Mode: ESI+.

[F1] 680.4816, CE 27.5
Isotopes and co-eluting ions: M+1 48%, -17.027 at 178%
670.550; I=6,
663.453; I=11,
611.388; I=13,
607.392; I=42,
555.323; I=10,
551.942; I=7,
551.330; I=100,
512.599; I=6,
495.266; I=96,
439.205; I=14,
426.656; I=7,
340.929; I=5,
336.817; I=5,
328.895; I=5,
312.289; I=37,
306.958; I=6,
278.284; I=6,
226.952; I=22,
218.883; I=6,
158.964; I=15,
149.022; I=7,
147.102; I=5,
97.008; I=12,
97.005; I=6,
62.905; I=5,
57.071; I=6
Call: The ion is C42H67NO4P+. This ion alone may not settle the call. Confidence 0.97. Retention time: 1368 s.
Peaks: 57.071 C4H9+; 97.005 CH6O3P+; 439.205 C26H32O4P+; 495.266 C30H40O4P+; 551.330 C34H48O4P+; 607.392 C38H56O4P+

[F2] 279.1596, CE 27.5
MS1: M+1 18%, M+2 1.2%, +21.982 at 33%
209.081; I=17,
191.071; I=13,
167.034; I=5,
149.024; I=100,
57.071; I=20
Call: C16H23O4+; most likely C16H22O4 as [M+H]+. No structure assigned. Class: Benzene and substituted derivatives. Confidence 0.96. Retention time: 1369 s.
Peaks: 57.071 C4H9+; 149.024 C8H5O3+; 167.034 C8H7O4+; 191.071 C11H11O3+; 209.081 C11H13O4+
Chance of each structure for C16H22O4 [M+H]+: 2-O-pentan-2-yl 1-O-propyl benzene-1,2-dicarboxylate, CCCOC(=O)c1ccccc1C(=O)OC(C)CCC, p=0.06; Dibutyl phthalate, CCCCOC(=O)c1ccccc1C(=O)OCCCC, p=0.04; Diisobutyl phthalate, CC(C)COC(=O)c1ccccc1C(=O)OCC(C)C, p=0.03; something else, p=0.87

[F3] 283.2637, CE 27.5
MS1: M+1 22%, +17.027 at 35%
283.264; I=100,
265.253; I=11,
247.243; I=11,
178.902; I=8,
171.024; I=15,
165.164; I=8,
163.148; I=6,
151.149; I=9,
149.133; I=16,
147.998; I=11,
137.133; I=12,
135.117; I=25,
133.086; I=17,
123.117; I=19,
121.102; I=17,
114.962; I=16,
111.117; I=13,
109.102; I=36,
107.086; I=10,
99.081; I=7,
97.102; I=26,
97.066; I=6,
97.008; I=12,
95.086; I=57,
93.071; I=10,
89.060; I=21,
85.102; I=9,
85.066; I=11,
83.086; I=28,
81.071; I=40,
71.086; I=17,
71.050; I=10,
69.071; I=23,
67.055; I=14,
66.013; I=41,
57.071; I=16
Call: C18H35O2+; most likely C18H34O2 as [M+H]+. No structure assigned. Confidence 0.91. Retention time: 1370 s.
Peaks: 57.071 C4H9+; 67.055 C5H7+; 69.071 C5H9+; 71.050 C4H7O+; 71.086 C5H11+; 81.071 C6H9+; 83.086 C6H11+; 85.066 C5H9O+; 85.102 C6H13+; 93.071 C7H9+; 95.086 C7H11+; 97.066 C6H9O+; 97.102 C7H13+; 99.081 C6H11O+; 107.086 C8H11+; 109.102 C8H13+; 111.117 C8H15+; 121.102 C9H13+; 123.117 C9H15+; 135.117 C10H15+; 137.133 C10H17+; 149.133 C11H17+; 151.149 C11H19+; 165.164 C12H21+; 247.243 C18H31+; 265.253 C18H33O+; 283.264 C18H35O2+ precursor

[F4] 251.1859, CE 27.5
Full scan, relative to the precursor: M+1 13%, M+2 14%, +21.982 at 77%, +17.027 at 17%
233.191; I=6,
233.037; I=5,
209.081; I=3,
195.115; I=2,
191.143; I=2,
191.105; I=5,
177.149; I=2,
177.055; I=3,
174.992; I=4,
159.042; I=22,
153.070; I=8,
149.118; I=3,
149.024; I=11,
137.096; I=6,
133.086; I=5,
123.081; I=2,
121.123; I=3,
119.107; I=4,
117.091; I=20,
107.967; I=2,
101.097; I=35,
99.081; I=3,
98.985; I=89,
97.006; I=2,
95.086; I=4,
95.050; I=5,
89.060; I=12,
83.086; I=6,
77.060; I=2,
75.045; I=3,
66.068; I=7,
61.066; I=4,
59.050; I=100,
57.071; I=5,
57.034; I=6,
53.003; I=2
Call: C12H27O5+; most likely C12H26O5 as [M+H]+. No structure assigned. Class: Organooxygen compounds. Confidence 0.98. Retention time: 1372 s.
Peaks: 57.034 C3H5O+; 57.071 C4H9+; 59.050 C3H7O+; 83.086 C6H11+; 89.060 C4H9O2+; 95.050 C6H7O+; 101.097 C6H13O+; 117.091 C6H13O2+; 119.107 C6H15O2+; 133.086 C6H13O3+; 137.096 C9H13O+
Chance of each structure for C12H26O5 [M+H]+: Tetrapropylene glycol, CC(O)COC(C)COC(C)COC(C)CO, p=0.31; 1-[2-[2-(2-hydroxypropoxy)propoxy]propoxy]propan-2-ol, CC(O)COCC(C)OCC(C)OCC(C)O, p=0.06; 3-[3-[3-(3-hydroxypropoxy)propoxy]propoxy]propan-1-ol, OCCCOCCCOCCCOCCCO, p=0.05; CC(O)COC(C)COCC(C)OCC(C)O, p=0.03; something else, p=0.55

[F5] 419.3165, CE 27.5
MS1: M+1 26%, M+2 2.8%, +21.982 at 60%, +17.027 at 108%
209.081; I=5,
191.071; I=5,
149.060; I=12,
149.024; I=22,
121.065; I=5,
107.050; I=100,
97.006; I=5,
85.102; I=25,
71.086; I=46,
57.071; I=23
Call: C26H43O4+; most likely C26H42O4 as [M+H]+. No structure assigned. Confidence 0.98. Retention time: 1375 s.
Peaks: 57.071 C4H9+; 71.086 C5H11+; 85.102 C6H13+; 107.050 C7H7O+; 121.065 C8H9O+; 149.024 C8H5O3+; 149.060 C9H9O2+; 191.071 C11H11O3+; 209.081 C11H13O4+

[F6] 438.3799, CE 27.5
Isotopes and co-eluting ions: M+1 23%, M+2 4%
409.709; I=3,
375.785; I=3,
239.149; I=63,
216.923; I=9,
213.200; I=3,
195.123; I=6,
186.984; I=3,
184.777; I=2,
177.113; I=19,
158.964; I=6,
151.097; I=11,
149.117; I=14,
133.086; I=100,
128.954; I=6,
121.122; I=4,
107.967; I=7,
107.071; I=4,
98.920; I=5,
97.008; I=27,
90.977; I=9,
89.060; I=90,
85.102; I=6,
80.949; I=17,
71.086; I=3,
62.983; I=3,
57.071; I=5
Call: C23H52NO6+; most likely C23H48O6 as [M+NH4]+. No structure assigned. Class: Organooxygen compounds. Confidence 0.90. Retention time: 1375 s.
Peaks: 57.071 C4H9+; 85.102 C6H13+; 149.117 C7H17O3+; 151.097 C6H15O4+; 195.123 C8H19O5+; 239.149 C10H23O6+
Chance of each structure for C23H48O6 [M+NH4]+: 2-[2-[2-[2-(2-tridecoxyethoxy)ethoxy]ethoxy]ethoxy]ethanol, CCCCCCCCCCCCCOCCOCCOCCOCCOCCO, p=0.30; CCCCCCCCCCCC(C)OCCOCCOCCOCCOCCO (in silico), p=0.07; something else, p=0.63

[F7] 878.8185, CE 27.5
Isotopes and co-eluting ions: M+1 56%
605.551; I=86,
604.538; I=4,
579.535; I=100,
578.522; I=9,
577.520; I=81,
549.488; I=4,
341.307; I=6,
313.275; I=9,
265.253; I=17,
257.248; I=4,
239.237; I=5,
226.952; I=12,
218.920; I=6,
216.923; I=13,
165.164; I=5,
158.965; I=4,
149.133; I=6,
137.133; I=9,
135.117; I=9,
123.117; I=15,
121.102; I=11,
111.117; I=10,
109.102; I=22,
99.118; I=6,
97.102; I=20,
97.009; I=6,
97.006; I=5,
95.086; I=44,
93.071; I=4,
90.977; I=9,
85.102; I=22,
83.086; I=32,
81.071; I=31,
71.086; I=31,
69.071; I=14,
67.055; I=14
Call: Lipid: TG 52:1 (C55H104O6, [M+NH4]+). Only the total of carbons and double bonds is known. Retention time: 1376 s.
Peaks: 67.055 C5H7+; 69.071 C5H9+; 71.086 C5H11+; 81.071 C6H9+; 83.086 C6H11+; 85.102 C6H13+; 95.086 C7H11+; 97.102 C7H13+; 99.118 C7H15+; 109.102 C8H13+; 111.117 C8H15+; 121.102 C9H13+; 123.117 C9H15+; 135.117 C10H15+; 137.133 C10H17+; 149.133 C11H17+; 165.164 C12H21+; 239.237 C16H31O+; 257.248 C16H33O2+; 265.253 C18H33O+; 313.275 C19H37O3+; 341.307 C21H41O3+; 577.520 C37H69O4+; 605.551 C39H73O4+

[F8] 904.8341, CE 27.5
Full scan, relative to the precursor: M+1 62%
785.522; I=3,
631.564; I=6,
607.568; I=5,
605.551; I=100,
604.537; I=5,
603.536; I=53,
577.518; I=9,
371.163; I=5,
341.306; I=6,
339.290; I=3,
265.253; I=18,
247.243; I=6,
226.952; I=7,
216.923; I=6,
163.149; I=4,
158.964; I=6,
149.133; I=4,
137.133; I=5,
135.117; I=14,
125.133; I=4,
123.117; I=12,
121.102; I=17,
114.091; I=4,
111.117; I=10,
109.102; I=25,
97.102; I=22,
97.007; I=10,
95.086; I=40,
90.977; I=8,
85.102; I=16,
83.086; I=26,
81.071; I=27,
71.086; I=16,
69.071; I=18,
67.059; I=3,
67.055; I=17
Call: triacylglycerol; TG 54:2; C57H106O6; [M+NH4]+. Sum composition; the individual chains are not resolved. Retention time: 1376 s.
Peaks: 67.055 C5H7+; 69.071 C5H9+; 71.086 C5H11+; 81.071 C6H9+; 83.086 C6H11+; 85.102 C6H13+; 95.086 C7H11+; 97.102 C7H13+; 109.102 C8H13+; 111.117 C8H15+; 121.102 C9H13+; 123.117 C9H15+; 125.133 C9H17+; 135.117 C10H15+; 137.133 C10H17+; 149.133 C11H17+; 247.243 C18H31+; 265.253 C18H33O+; 341.306 C21H41O3+; 603.536 C39H71O4+; 605.551 C39H73O4+; 607.568 C39H75O4+

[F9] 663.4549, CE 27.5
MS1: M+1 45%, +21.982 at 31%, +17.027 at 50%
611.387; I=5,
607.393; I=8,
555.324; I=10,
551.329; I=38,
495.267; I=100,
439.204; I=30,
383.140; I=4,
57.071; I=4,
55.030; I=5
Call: Tris(2,4-di-tert-butylphenyl)phosphate, C42H63O4P, [M+H]+, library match (level 2). SMILES CC(C)(C)c1ccc(OP(=O)(Oc2ccc(C(C)(C)C)cc2C(C)(C)C)Oc2ccc(C(C)(C)C)cc2C(C)(C)C)c(C(C)(C)C)c1. (Organic phosphoric acids and derivatives). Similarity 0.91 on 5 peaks. Retention time: 1377 s.
Peaks: 439.204 C26H32O4P+; 495.267 C30H40O4P+; 551.329 C34H48O4P+; 607.393 C38H56O4P+

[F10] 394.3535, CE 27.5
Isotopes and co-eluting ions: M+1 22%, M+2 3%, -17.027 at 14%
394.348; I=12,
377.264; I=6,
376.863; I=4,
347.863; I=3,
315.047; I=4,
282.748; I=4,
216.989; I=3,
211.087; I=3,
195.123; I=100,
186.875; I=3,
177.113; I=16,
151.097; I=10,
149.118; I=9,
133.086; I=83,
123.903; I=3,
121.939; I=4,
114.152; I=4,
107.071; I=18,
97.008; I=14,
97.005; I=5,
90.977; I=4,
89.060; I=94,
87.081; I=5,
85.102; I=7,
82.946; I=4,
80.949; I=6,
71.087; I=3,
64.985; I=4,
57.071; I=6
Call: C21H48NO5+; most likely C21H44O5 as [M+NH4]+. No structure assigned. Class: Organooxygen compounds. Confidence 0.95. Retention time: 1378 s.
Peaks: 57.071 C4H9+; 85.102 C6H13+; 87.081 C5H11O+; 107.071 C4H11O3+; 149.118 C7H17O3+; 151.097 C6H15O4+; 195.123 C8H19O5+
Chance of each structure for C21H44O5 [M+NH4]+: 2-[2-[2-(2-tridecoxyethoxy)ethoxy]ethoxy]ethanol, CCCCCCCCCCCCCOCCOCCOCCOCCO, p=0.13; 2-[2-[2-(2-tridecan-7-yloxyethoxy)ethoxy]ethoxy]ethanol, CCCCCCC(CCCCCC)OCCOCCOCCOCCO, p=0.06; CCCCCCCCCCCC(C)OCCOCCOCCOCCO (in silico), p=0.04; something else, p=0.77

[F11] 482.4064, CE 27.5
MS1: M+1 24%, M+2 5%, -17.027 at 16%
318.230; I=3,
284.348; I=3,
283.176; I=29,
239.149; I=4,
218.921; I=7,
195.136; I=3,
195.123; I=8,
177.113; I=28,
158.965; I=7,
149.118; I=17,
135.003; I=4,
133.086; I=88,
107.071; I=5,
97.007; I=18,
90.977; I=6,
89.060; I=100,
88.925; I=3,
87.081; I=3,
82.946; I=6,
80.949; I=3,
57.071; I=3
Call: C25H56NO7+; most likely C25H52O7 as [M+NH4]+. No structure assigned. Class: Organooxygen compounds. Confidence 0.90. Retention time: 1378 s.
Peaks: 107.071 C4H11O3+; 149.118 C7H17O3+; 195.123 C8H19O5+; 283.176 C12H27O7+
Chance of each structure for C25H52O7 [M+NH4]+: CCCCCCCCCCCCCOCCOCCOCCOCCOCCOCCO, p=0.27; CCCCCCCCCCCC(C)OCCOCCOCCOCCOCCOCCO (in silico), p=0.08; something else, p=0.65

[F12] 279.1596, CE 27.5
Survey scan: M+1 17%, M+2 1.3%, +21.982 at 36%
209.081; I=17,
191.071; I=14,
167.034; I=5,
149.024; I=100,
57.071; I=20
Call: C16H23O4+; most likely C16H22O4 as [M+H]+. No structure assigned. Class: Benzene and substituted derivatives. Confidence 0.96. Retention time: 1380 s.
Peaks: 57.071 C4H9+; 149.024 C8H5O3+; 167.034 C8H7O4+; 191.071 C11H11O3+; 209.081 C11H13O4+
Chance of each structure for C16H22O4 [M+H]+: 2-O-pentan-2-yl 1-O-propyl benzene-1,2-dicarboxylate, CCCOC(=O)c1ccccc1C(=O)OC(C)CCC, p=0.06; Dibutyl phthalate, CCCCOC(=O)c1ccccc1C(=O)OCCCC, p=0.04; Diisobutyl phthalate, CC(C)COC(=O)c1ccccc1C(=O)OCC(C)C, p=0.03; something else, p=0.87

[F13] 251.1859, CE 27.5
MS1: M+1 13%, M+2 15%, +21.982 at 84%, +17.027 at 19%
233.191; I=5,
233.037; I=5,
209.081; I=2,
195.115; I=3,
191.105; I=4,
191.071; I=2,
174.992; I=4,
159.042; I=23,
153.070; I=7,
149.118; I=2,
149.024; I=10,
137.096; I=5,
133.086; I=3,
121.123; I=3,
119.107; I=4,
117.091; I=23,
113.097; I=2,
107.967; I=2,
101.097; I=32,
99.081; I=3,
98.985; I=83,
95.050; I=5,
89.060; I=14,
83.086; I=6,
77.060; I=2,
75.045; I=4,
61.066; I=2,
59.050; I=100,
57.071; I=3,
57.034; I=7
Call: C12H27O5+; most likely C12H26O5 as [M+H]+. No structure assigned. Class: Organooxygen compounds. Confidence 0.98. Retention time: 1383 s.
Peaks: 57.034 C3H5O+; 59.050 C3H7O+; 83.086 C6H11+; 89.060 C4H9O2+; 95.050 C6H7O+; 101.097 C6H13O+; 117.091 C6H13O2+; 119.107 C6H15O2+; 137.096 C9H13O+
Chance of each structure for C12H26O5 [M+H]+: Tetrapropylene glycol, CC(O)COC(C)COC(C)COC(C)CO, p=0.31; 1-[2-[2-(2-hydroxypropoxy)propoxy]propoxy]propan-2-ol, CC(O)COCC(C)OCC(C)OCC(C)O, p=0.06; 3-[3-[3-(3-hydroxypropoxy)propoxy]propoxy]propan-1-ol, OCCCOCCCOCCCOCCCO, p=0.05; CC(O)COC(C)COCC(C)OCC(C)O, p=0.03; something else, p=0.55

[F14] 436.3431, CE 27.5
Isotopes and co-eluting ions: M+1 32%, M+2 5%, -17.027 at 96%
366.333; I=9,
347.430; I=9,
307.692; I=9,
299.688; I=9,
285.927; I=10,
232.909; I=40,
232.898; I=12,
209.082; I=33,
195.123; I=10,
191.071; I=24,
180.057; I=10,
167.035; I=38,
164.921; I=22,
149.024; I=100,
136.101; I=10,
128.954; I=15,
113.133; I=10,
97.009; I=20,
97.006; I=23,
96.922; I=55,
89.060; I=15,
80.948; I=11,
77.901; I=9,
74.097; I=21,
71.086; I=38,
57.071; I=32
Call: The ion is C26H46NO4+. Class: Benzene and substituted derivatives. Confidence 1.00. Retention time: 1386 s.
Peaks: 57.071 C4H9+; 71.086 C5H11+; 113.133 C8H17+; 149.024 C8H5O3+; 167.035 C8H7O4+; 191.071 C11H11O3+; 209.082 C11H13O4+

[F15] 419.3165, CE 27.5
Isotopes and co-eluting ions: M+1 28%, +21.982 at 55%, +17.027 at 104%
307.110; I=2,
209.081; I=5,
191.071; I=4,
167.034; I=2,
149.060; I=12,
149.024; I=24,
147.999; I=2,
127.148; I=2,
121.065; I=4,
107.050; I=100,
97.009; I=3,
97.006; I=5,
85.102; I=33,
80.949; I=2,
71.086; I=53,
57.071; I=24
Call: C26H43O4+; most likely C26H42O4 as [M+H]+. No structure assigned. Confidence 0.98. Retention time: 1386 s.
Peaks: 57.071 C4H9+; 71.086 C5H11+; 85.102 C6H13+; 107.050 C7H7O+; 149.024 C8H5O3+; 149.060 C9H9O2+; 191.071 C11H11O3+; 209.081 C11H13O4+

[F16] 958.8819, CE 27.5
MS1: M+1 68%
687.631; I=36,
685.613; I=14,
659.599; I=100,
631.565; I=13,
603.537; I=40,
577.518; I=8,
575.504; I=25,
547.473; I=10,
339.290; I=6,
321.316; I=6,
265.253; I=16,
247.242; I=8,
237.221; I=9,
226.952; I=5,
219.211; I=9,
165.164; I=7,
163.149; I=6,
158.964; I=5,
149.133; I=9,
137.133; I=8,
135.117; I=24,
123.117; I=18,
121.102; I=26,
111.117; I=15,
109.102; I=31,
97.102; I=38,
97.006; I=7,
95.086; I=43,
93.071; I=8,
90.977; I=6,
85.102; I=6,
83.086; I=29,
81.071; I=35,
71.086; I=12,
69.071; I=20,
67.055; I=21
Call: Level 3: TG 58:3 | C61H112O6 | [M+NH4]+. Only the total of carbons and double bonds is known. Retention time: 1387 s.
Peaks: 67.055 C5H7+; 69.071 C5H9+; 71.086 C5H11+; 81.071 C6H9+; 83.086 C6H11+; 85.102 C6H13+; 93.071 C7H9+; 95.086 C7H11+; 97.102 C7H13+; 109.102 C8H13+; 111.117 C8H15+; 121.102 C9H13+; 123.117 C9H15+; 135.117 C10H15+; 137.133 C10H17+; 149.133 C11H17+; 163.149 C12H19+; 165.164 C12H21+; 219.211 C16H27+; 237.221 C16H29O+; 247.242 C18H31+; 265.253 C18H33O+; 321.316 C22H41O+; 339.290 C21H39O3+; 547.473 C35H63O4+; 575.504 C37H67O4+; 603.537 C39H71O4+; 659.599 C43H79O4+; 687.631 C45H83O4+

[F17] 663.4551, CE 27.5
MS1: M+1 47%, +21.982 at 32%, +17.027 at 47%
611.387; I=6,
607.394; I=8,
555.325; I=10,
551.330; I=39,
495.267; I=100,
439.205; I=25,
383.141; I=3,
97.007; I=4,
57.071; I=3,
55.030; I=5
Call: [M+H]+, C42H63O4P, C(C)(C)(C)c1ccc(OP(=O)(Oc2ccc(C(C)(C)C)cc2C(C)(C)C)Oc2ccc(C(C)(C)C)cc2C(C)(C)C)c(C(C)(C)C)c1, Tris(2,4-di-tert-butylphenyl)phosphate [level 2]. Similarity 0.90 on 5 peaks. Retention time: 1388 s.
Peaks: 383.141 C22H24O4P+; 439.205 C26H32O4P+; 495.267 C30H40O4P+; 551.330 C34H48O4P+; 607.394 C38H56O4P+

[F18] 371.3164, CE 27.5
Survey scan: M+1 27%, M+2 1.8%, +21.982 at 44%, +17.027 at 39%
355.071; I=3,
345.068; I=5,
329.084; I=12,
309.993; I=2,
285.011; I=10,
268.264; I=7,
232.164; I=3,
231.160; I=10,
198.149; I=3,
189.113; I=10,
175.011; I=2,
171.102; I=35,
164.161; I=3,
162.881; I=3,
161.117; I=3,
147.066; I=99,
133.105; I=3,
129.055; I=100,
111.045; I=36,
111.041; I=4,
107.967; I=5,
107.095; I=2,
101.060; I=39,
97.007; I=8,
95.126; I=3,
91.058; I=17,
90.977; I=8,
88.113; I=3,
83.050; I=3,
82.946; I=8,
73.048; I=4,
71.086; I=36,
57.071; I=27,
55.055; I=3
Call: Formula C22H42O4, ion [M+H]+. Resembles Di(2-ethylhexyl) adipate (CCCCC(CC)COC(=O)CCCCC(=O)OCC(CC)CCCC) but not peak for peak; possibly an isomer. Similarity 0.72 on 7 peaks. Retention time: 1389 s.
Peaks: 55.055 C4H7+; 57.071 C4H9+; 71.086 C5H11+; 101.060 C5H9O2+; 111.045 C6H7O2+; 129.055 C6H9O3+; 147.066 C6H11O4+

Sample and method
Organism: Homo sapiens
MS platform: Thermo Q Exactive Orbitrap
Sample metadata: time: day 6; strain: TERT-hWA; treatment: adipogenic differentiation cocktail; method: hexane phase; reversed phase C18; positive mode; material: Adipocyte spheroids; extract: hexane phase
Study: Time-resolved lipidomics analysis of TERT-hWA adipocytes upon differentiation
